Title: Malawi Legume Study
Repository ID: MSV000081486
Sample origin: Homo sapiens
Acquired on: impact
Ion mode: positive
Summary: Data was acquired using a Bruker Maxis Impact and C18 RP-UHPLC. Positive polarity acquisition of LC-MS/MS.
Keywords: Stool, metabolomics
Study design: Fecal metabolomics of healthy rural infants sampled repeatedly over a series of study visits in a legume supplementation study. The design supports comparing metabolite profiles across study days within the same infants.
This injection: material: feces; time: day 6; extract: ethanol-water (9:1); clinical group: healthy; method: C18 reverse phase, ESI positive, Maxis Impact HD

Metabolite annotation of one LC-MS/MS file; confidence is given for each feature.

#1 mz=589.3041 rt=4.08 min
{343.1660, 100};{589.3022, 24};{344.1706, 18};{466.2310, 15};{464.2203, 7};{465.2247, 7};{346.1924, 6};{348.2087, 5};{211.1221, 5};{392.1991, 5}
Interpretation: C33H41N4O6+; most likely C33H40N4O6 as [M+H]+. No structure assigned. Class: Tetrapyrroles and derivatives.
Chance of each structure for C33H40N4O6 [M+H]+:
0.12 CC=C1C(=Cc2[nH]c(C=C3N=C(CC4NC(=O)C(CC)=C4C)C(C)=C3CCC(=O)O)c(CCC(=O)O)c2C)NC(=O)C1C (in silico)
0.88 not listed
Peak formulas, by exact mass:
211.1221 = C14H15N2+
343.1660 = C19H23N2O4+
346.1924 = C22H24N3O+
348.2087 = C22H26N3O+
465.2247 = C28H33O6+
466.2310 = C26H32N3O5+
589.3022 = C33H41N4O6+ precursor

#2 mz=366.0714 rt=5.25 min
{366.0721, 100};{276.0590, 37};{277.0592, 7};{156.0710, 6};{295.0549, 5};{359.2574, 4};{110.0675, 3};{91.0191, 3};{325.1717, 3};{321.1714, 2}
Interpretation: Not annotated.

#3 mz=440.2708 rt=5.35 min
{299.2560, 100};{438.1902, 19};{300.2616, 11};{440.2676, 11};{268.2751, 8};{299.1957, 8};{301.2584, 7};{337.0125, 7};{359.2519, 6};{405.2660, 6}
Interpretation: Not annotated.
